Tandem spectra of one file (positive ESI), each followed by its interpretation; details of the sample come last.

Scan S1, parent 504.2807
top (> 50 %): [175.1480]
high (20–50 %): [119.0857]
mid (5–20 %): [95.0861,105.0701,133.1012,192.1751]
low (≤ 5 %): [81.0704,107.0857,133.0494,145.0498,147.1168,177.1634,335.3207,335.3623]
C24H42NO10+; most likely C24H38O10 as [M+NH4]+. No structure assigned. tR 5.9 min.
Annotated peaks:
- 192.1751 = C13H22N+
- 175.1480 = C13H19+
- 133.1012 = C10H13+
- 119.0857 = C9H11+
- 105.0701 = C8H9+
- 95.0861 = C7H11+

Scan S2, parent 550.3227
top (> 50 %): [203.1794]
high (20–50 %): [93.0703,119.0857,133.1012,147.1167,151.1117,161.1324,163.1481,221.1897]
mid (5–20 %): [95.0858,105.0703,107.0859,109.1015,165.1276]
C26H48NO11+; most likely C26H44O11 as [M+NH4]+. No structure assigned. Likely class: Prenol lipids. tR 6.0 min.
Annotated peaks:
- 221.1897 = C15H25O+
- 203.1794 = C15H23+
- 165.1276 = C11H17O+
- 163.1481 = C12H19+
- 161.1324 = C12H17+
- 151.1117 = C10H15O+
- 147.1167 = C11H15+
- 133.1012 = C10H13+
- 119.0857 = C9H11+
- 109.1015 = C8H13+
- 107.0859 = C8H11+
- 105.0703 = C8H9+
- 95.0858 = C7H11+
- 93.0703 = C7H9+

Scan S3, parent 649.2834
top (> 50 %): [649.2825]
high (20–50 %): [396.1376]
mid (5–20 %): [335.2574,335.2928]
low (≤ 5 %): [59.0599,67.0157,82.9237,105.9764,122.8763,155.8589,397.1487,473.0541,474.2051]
C31H46NaO13+; most likely C31H46O13 as [M+Na]+. No structure assigned. This ion alone may not settle the call. tR 6.2 min.
Annotated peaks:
- 649.2825 = C31H46NaO13+ precursor
- 396.1376 = C17H25NaO9+•
- 335.2928 = C20H40NaO2+
- 67.0157 = C2H4NaO+

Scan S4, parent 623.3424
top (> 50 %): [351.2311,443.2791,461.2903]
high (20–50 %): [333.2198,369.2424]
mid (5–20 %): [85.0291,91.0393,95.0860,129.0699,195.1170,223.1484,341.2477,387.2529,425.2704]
Ion formula C33H51O11+; adduct and structure open. tR 6.6 min.
Annotated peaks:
- 461.2903 = C27H41O6+
- 443.2791 = C27H39O5+
- 425.2704 = C27H37O4+
- 387.2529 = C24H35O4+
- 369.2424 = C24H33O3+
- 351.2311 = C24H31O2+
- 341.2477 = C23H33O2+
- 223.1484 = C17H19+
- 195.1170 = C15H15+
- 129.0699 = C10H9+
- 95.0860 = C7H11+
- 91.0393 = C3H7O3+
- 85.0291 = C4H5O2+

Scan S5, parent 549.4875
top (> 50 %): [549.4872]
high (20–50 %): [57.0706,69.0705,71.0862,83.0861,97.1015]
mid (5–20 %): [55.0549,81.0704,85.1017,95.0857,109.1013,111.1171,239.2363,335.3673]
Ion formula C35H65O4+; adduct and structure open. tR 7.0 min.
Annotated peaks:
- 549.4872 = C35H65O4+ precursor
- 335.3673 = C24H47+
- 239.2363 = C16H31O+
- 111.1171 = C8H15+
- 109.1013 = C8H13+
- 97.1015 = C7H13+
- 95.0857 = C7H11+
- 85.1017 = C6H13+
- 83.0861 = C6H11+
- 81.0704 = C6H9+
- 71.0862 = C5H11+
- 69.0705 = C5H9+
- 57.0706 = C4H9+
- 55.0549 = C4H7+

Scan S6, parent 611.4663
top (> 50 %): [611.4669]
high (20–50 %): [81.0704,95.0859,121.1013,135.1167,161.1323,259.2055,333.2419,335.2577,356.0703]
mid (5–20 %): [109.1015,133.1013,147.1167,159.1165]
Level 3: related to DG 36:6, with -H2 (-2.0157 Da). Likely C39H62O5, observed as [M+H]+. The formula is firmer than the structure. tR 7.8 min.
Annotated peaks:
- 611.4669 = C39H63O5+ precursor
- 335.2577 = C21H35O3+
- 333.2419 = C21H33O3+
- 259.2055 = C18H27O+
- 161.1323 = C12H17+
- 159.1165 = C12H15+
- 147.1167 = C11H15+
- 135.1167 = C10H15+
- 133.1013 = C10H13+
- 121.1013 = C9H13+
- 109.1015 = C8H13+
- 95.0859 = C7H11+
- 81.0704 = C6H9+

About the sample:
Source: Morella pensylvanica
MS platform: Orbitrap Fusion
Sample: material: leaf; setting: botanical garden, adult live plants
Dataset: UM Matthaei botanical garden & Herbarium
